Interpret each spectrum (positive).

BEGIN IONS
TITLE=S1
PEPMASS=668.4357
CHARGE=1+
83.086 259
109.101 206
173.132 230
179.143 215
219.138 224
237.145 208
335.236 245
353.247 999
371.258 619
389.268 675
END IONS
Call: C36H62NO10+; most likely C36H58O10 as [M+NH4]+. No structure assigned. Likely class: Steroids and steroid derivatives. Retention time: 180 s.
Annotated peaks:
m/z 389.268 C24H37O4+
m/z 371.258 C24H35O3+
m/z 353.247 C24H33O2+
m/z 335.236 C24H31O+
m/z 219.138 C14H19O2+
m/z 179.143 C12H19O+
m/z 173.132 C13H17+
m/z 109.101 C8H13+
m/z 83.086 C6H11+

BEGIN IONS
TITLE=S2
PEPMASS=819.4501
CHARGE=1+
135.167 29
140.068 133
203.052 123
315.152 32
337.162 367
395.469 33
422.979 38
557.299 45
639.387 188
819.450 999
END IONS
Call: C42H68NaO14+; most likely C42H68O14 as [M+Na]+. No structure assigned. Likely class: Steroids and steroid derivatives. Retention time: 191 s.
Possible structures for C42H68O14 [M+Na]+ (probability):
12% Gratioside, CC(C)(OC1OC(CO)C(O)C(O)C1O)C1CCC(C)(C2CCC3(C)C4CC=C5C(CCC(OC6OC(CO)C(O)C(O)C6O)C5(C)C)C4(C)C(=O)CC23C)O1
6% CC(=CCCC(C)(O)C1CCC2(C)C3CC=C4C(CCC(OC5OC(CO)C(O)C(O)C5O)C4(C)C)C3(C)C(=O)CC12C)COC1OC(CO)C(O)C(O)C1O
82% not listed
Annotated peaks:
m/z 819.450 C42H68NaO14+ (precursor)
m/z 639.387 C36H56NaO8+ (loss of C6H12O6)
m/z 337.162 C16H26NaO6+
m/z 203.052 C6H12NaO6+

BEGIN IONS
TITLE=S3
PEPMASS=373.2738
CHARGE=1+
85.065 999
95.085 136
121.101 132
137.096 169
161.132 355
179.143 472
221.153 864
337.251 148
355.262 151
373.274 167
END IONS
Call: Composition C24H37O3+; not identified further. Likely class: Steroids and steroid derivatives. Retention time: 191 s.
Annotated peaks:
m/z 373.274 C24H37O3+ (precursor)
m/z 355.262 C24H35O2+ (loss of H2O)
m/z 337.251 C24H33O+ (loss of 2 H2O)
m/z 221.153 C14H21O2+ (loss of C10H16O)
m/z 179.143 C12H19O+ (loss of C12H18O2)
m/z 161.132 C12H17+
m/z 137.096 C9H13O+
m/z 121.101 C9H13+
m/z 95.085 C7H11+
m/z 85.065 C5H9O+

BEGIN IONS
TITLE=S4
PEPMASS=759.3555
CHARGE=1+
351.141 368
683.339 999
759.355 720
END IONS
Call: Composition C38H56NaO14+; not identified further. Likely class: Steroids and steroid derivatives. Retention time: 197 s.
Annotated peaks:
m/z 759.355 C38H56NaO14+ (precursor)
m/z 351.141 C16H24NaO7+

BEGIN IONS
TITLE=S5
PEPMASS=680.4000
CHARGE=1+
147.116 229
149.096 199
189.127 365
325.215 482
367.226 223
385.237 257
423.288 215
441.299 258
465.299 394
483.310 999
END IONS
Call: C36H58NO11+; most likely C36H54O11 as [M+NH4]+. No structure assigned. Retention time: 191 s.
Annotated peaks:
m/z 483.310 C30H43O5+ (loss of C6H15NO6)
m/z 441.299 C28H41O4+
m/z 423.288 C28H39O3+
m/z 385.237 C24H33O4+
m/z 367.226 C24H31O3+
m/z 325.215 C22H29O2+
m/z 189.127 C13H17O+
m/z 149.096 C10H13O+
m/z 147.116 C11H15+

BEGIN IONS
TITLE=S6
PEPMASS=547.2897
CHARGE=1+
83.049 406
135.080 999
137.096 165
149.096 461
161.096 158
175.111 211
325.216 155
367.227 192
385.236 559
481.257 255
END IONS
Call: Composition C30H43O9+; not identified further. Likely class: Steroids and steroid derivatives. Retention time: 174 s.
Annotated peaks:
m/z 481.257 C29H37O6+ (loss of CH6O3)
m/z 385.236 C24H33O4+ (loss of C6H10O5)
m/z 367.227 C24H31O3+ (loss of C6H12O6)
m/z 325.216 C22H29O2+
m/z 175.111 C12H15O+
m/z 161.096 C11H13O+
m/z 149.096 C10H13O+
m/z 137.096 C9H13O+
m/z 135.080 C9H11O+
m/z 83.049 C5H7O+

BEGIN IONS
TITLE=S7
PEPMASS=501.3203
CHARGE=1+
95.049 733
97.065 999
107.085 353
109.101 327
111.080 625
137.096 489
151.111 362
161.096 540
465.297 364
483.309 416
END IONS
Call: Composition C30H45O6+; not identified further. Likely class: Steroids and steroid derivatives. Retention time: 202 s.
Annotated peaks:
m/z 483.309 C30H43O5+ (loss of H2O)
m/z 161.096 C11H13O+
m/z 151.111 C10H15O+
m/z 137.096 C9H13O+
m/z 111.080 C7H11O+
m/z 109.101 C8H13+
m/z 107.085 C8H11+
m/z 97.065 C6H9O+
m/z 95.049 C6H7O+

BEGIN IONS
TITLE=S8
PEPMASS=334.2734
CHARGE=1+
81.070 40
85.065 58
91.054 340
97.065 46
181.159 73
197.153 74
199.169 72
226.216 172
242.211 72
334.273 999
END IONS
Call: Composition C21H36NO2+; not identified further. Retention time: 195 s.
Annotated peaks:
m/z 334.273 C21H36NO2+ (precursor)
m/z 242.211 C14H28NO2+ (loss of C7H8)
m/z 226.216 C14H28NO+ (loss of C7H8O)
m/z 199.169 C12H23O2+ (loss of C9H13N)
m/z 197.153 C12H21O2+ (loss of C9H15N)
m/z 181.159 C12H21O+ (loss of C9H15NO)
m/z 97.065 C6H9O+
m/z 91.054 C7H7+
m/z 85.065 C5H9O+
m/z 81.070 C6H9+

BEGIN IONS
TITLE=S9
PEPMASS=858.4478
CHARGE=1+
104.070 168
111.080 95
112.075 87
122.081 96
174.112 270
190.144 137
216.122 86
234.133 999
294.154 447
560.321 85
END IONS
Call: Composition C42H68NO17+; not identified further. Retention time: 176 s.
Annotated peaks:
m/z 560.321 C31H46NO8+
m/z 294.154 C12H24NO7+
m/z 234.133 C10H20NO5+
m/z 216.122 C10H18NO4+
m/z 190.144 C9H20NO3+
m/z 174.112 C8H16NO3+
m/z 122.081 C4H12NO3+
m/z 112.075 C6H10NO+
m/z 111.080 C7H11O+
m/z 104.070 C4H10NO2+

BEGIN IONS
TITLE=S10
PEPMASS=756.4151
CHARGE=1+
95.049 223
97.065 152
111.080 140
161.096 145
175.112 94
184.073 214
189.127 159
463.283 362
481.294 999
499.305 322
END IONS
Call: Level 3: related to the [M+NH4]+ ion of Cucurbitacin B 2-O-beta-D-glucoside, CC(=O)OC(C)(C)C=CC(=O)C(C)(O)C1C(O)CC2(C)C3CC=C4C(CC(OC5OC(CO)C(O)C(O)C5O)C(=O)C4(C)C)C3(C)C(=O)CC12C, with +H2O (+18.0106 Da). Ion formula C38H62NO14+. The formula is firmer than the structure. Retention time: 210 s.
Annotated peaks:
m/z 499.305 C30H43O6+
m/z 189.127 C13H17O+
m/z 175.112 C12H15O+
m/z 161.096 C11H13O+
m/z 111.080 C7H11O+
m/z 97.065 C6H9O+
m/z 95.049 C6H7O+

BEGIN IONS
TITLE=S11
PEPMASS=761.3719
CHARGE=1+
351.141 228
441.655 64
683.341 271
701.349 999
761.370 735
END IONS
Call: C38H58NaO14+; most likely C38H58O14 as [M+Na]+. No structure assigned. Likely class: Steroids and steroid derivatives. Retention time: 206 s.
Possible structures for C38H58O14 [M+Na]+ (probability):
10% CC(=O)OC(C)(C)C=CC(=O)C(C)(O)C1C(O)CC2(C)C3C(O)C=C4C(CC(OC5OC(CO)C(O)C(O)C5O)C(O)C4(C)C)C3(C)C(=O)CC12C (in silico)
90% not listed
Annotated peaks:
m/z 761.370 C38H58NaO14+ (precursor)
m/z 701.349 C36H54NaO12+ (loss of C2H4O2)
m/z 351.141 C16H24NaO7+

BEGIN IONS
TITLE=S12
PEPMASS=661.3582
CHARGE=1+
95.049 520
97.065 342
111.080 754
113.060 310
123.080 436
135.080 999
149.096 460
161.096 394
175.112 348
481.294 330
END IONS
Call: Composition C36H53O11+; not identified further. Likely class: Steroids and steroid derivatives. Retention time: 172 s.
Annotated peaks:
m/z 481.294 C30H41O5+ (loss of C6H12O6)
m/z 175.112 C12H15O+
m/z 161.096 C11H13O+
m/z 149.096 C10H13O+
m/z 135.080 C9H11O+
m/z 123.080 C8H11O+
m/z 113.060 C6H9O2+
m/z 111.080 C7H11O+
m/z 97.065 C6H9O+
m/z 95.049 C6H7O+

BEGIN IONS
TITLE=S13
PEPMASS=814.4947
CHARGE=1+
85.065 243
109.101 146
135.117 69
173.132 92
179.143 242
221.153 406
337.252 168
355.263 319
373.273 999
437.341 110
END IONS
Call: C42H72NO14+; most likely C42H68O14 as [M+NH4]+. No structure assigned. Likely class: Steroids and steroid derivatives. Another ion of the same compound would help confirm this. Retention time: 190 s.
Annotated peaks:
m/z 437.341 C30H45O2+
m/z 373.273 C24H37O3+
m/z 355.263 C24H35O2+
m/z 337.252 C24H33O+
m/z 221.153 C14H21O2+
m/z 179.143 C12H19O+
m/z 173.132 C13H17+
m/z 135.117 C10H15+
m/z 109.101 C8H13+
m/z 85.065 C5H9O+

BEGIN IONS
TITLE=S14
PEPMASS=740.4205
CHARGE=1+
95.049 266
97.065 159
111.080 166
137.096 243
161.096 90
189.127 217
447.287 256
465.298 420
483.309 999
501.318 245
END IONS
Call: C38H62NO13+; most likely C38H58O13 as [M+NH4]+. No structure assigned. Likely class: Steroids and steroid derivatives. Retention time: 204 s.
Possible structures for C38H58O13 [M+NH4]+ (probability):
20% CC(=O)OC(C)(C)C=CC(=O)C(C)(O)C1C(O)CC2(C)C3CC=C4C(CC(OC5OC(CO)C(O)C(O)C5O)C(O)C4(C)C)C3(C)C(=O)CC12C
80% not listed
Annotated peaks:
m/z 501.318 C30H45O6+
m/z 483.309 C30H43O5+
m/z 189.127 C13H17O+
m/z 161.096 C11H13O+
m/z 137.096 C9H13O+
m/z 111.080 C7H11O+
m/z 97.065 C6H9O+
m/z 95.049 C6H7O+

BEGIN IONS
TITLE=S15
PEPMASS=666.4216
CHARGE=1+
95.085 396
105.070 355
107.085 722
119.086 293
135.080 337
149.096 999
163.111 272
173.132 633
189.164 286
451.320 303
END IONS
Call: C36H60NO10+; most likely C36H56O10 as [M+NH4]+. No structure assigned. Retention time: 186 s.
Annotated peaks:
m/z 189.164 C14H21+
m/z 173.132 C13H17+
m/z 163.111 C11H15O+
m/z 149.096 C10H13O+
m/z 135.080 C9H11O+
m/z 119.086 C9H11+
m/z 107.085 C8H11+
m/z 105.070 C8H9+
m/z 95.085 C7H11+

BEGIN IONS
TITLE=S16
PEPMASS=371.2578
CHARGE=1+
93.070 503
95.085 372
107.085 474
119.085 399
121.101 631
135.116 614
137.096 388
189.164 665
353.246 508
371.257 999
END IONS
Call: Composition C24H35O3+; not identified further. Retention time: 179 s.
Annotated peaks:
m/z 371.257 C24H35O3+ (precursor)
m/z 353.246 C24H33O2+ (loss of H2O)
m/z 189.164 C14H21+ (loss of C10H14O3)
m/z 137.096 C9H13O+
m/z 135.116 C10H15+
m/z 121.101 C9H13+
m/z 119.085 C9H11+
m/z 107.085 C8H11+
m/z 95.085 C7H11+
m/z 93.070 C7H9+

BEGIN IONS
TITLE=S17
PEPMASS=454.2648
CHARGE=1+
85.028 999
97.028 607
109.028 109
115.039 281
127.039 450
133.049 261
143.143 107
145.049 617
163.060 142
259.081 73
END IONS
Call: C20H40NO10+; most likely C20H36O10 as [M+NH4]+. No structure assigned. Retention time: 191 s.
Annotated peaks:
m/z 163.060 C6H11O5+
m/z 145.049 C6H9O4+
m/z 143.143 C9H19O+
m/z 133.049 C5H9O4+
m/z 127.039 C6H7O3+
m/z 115.039 C5H7O3+
m/z 109.028 C6H5O2+
m/z 97.028 C5H5O2+
m/z 85.028 C4H5O2+

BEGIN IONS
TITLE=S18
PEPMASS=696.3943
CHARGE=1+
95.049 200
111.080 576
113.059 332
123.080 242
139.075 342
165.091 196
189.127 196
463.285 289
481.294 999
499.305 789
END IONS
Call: Formula C36H54O12, ion [M+NH4]+. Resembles arvenin III (O=C1C(OC2OC(CO)C(O)C(O)C2O)CC2C(=CCC3C2(C)C(=O)CC2(C)C(C(C)(O)C(=O)C=CC(C)(C)O)C(O)CC32C)C1(C)C) but not peak for peak; possibly an isomer. Retention time: 195 s.
Annotated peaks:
m/z 499.305 C30H43O6+ (loss of C6H15NO6)
m/z 189.127 C13H17O+
m/z 139.075 C8H11O2+
m/z 123.080 C8H11O+
m/z 113.059 C6H9O2+
m/z 111.080 C7H11O+
m/z 95.049 C6H7O+

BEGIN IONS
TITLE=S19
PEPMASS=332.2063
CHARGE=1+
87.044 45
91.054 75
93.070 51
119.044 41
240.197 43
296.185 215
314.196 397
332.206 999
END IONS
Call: Composition C16H30NO6+; not identified further. Retention time: 175 s.
Annotated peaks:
m/z 332.206 C16H30NO6+ (precursor)
m/z 314.196 C16H28NO5+ (loss of H2O)
m/z 296.185 C16H26NO4+ (loss of 2 H2O)
m/z 93.070 C7H9+
m/z 91.054 C7H7+
m/z 87.044 C4H7O2+

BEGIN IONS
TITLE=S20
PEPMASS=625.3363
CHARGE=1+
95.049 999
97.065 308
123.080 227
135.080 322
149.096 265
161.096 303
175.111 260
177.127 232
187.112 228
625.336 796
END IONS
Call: Composition C36H49O9+; not identified further. Retention time: 209 s.
Annotated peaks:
m/z 625.336 C36H49O9+ (precursor)
m/z 187.112 C13H15O+
m/z 177.127 C12H17O+
m/z 175.111 C12H15O+
m/z 161.096 C11H13O+
m/z 149.096 C10H13O+
m/z 135.080 C9H11O+
m/z 123.080 C8H11O+
m/z 97.065 C6H9O+
m/z 95.049 C6H7O+

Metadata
Organism or sample type: Cucumis melo
MS platform: Q Exactive
Material: radicle section (root)
Extract: methanol
Time: 5 days after seed treatment
Root section: inicio
Dataset: Roots metabolome analysis bacteria
Tags: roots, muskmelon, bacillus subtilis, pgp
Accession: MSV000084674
